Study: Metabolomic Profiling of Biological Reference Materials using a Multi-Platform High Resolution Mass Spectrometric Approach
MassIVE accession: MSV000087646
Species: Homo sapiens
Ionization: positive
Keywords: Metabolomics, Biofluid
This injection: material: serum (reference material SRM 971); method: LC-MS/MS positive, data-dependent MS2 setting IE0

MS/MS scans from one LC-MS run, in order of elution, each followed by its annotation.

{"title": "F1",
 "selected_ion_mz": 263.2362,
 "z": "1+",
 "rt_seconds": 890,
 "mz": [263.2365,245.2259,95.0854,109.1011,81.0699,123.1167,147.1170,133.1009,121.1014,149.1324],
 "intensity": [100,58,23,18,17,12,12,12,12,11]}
Composition C18H31O+; not identified further. Likely class: Fatty Acyls. (p = 1.00).
Peaks: 81.0699: C6H9+; 95.0854: C7H11+; 109.1011: C8H13+; 121.1014: C9H13+; 123.1167: C9H15+; 133.1009: C10H13+; 147.1170: C11H15+; 149.1324: C11H17+; 245.2259: C18H29+ (H2O lost); 263.2365: C18H31O+ (precursor)

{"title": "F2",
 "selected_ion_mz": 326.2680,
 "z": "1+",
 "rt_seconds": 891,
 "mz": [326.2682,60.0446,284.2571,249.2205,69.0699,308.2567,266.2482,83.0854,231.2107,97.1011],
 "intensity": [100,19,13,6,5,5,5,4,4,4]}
Composition C19H36NO3+; not identified further. (p = 0.99).
Peaks: 60.0446: C2H6NO+; 69.0699: C5H9+; 83.0854: C6H11+; 97.1011: C7H13+; 231.2107: C17H27+ (C2H9NO3 lost); 249.2205: C17H29O+ (C2H7NO2 lost); 266.2482: C17H32NO+ (C2H4O2 lost); 284.2571: C17H34NO2+ (C2H2O lost); 326.2682: C19H36NO3+ (precursor)

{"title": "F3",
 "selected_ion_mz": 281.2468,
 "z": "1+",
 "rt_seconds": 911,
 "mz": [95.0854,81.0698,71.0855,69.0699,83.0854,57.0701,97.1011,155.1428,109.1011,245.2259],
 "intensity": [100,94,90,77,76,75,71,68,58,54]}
Composition C18H33O2+; not identified further. Likely class: Fatty Acyls. (p = 1.00).
Peaks: 57.0701: C4H9+; 69.0699: C5H9+; 71.0855: C5H11+; 81.0698: C6H9+; 83.0854: C6H11+; 95.0854: C7H11+; 97.1011: C7H13+; 109.1011: C8H13+; 155.1428: C10H19O+; 245.2259: C18H29+ (2 H2O lost)

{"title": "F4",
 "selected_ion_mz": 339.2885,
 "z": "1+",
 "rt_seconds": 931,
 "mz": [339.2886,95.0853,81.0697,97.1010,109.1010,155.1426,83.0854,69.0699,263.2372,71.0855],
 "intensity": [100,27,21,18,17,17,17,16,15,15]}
Composition C21H39O3+; not identified further. (p = 1.00).
Peaks: 69.0699: C5H9+; 71.0855: C5H11+; 81.0697: C6H9+; 83.0854: C6H11+; 95.0853: C7H11+; 97.1010: C7H13+; 109.1010: C8H13+; 155.1426: C10H19O+; 263.2372: C18H31O+ (C3H8O2 lost); 339.2886: C21H39O3+ (precursor)

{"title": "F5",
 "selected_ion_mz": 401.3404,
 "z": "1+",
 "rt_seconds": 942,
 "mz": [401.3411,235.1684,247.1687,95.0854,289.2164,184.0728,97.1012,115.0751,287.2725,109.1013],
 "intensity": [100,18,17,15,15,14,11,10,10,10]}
Formula only (level 4): ion C27H45O2+; adduct uncertain.
Peaks: 95.0854: C7H11+; 97.1012: C7H13+; 109.1013: C8H13+; 115.0751: C6H11O2+; 235.1684: C15H23O2+; 247.1687: C16H23O2+; 287.2725: C21H35+; 289.2164: C19H29O2+; 401.3411: C27H45O2+ (precursor)

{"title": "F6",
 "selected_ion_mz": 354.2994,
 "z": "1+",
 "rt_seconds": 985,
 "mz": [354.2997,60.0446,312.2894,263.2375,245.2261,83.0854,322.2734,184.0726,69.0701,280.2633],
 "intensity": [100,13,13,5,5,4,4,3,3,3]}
Composition C21H40NO3+; not identified further. Likely class: Fatty Acyls. (p = 0.99).
Peaks: 60.0446: C2H6NO+; 69.0701: C5H9+; 83.0854: C6H11+; 245.2261: C18H29+; 263.2375: C18H31O+ (C3H9NO2 lost); 280.2633: C18H34NO+ (C3H6O2 lost); 312.2894: C19H38NO2+ (C2H2O lost); 322.2734: C20H36NO2+ (CH4O lost); 354.2997: C21H40NO3+ (precursor)

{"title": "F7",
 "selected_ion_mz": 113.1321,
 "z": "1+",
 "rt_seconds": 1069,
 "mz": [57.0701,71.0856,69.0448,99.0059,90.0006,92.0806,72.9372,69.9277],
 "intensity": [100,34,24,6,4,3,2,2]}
Composition C8H17+; not identified further. (p = 0.98).
Peaks: 57.0701: C4H9+ (C4H8 lost); 71.0856: C5H11+ (C3H6 lost)
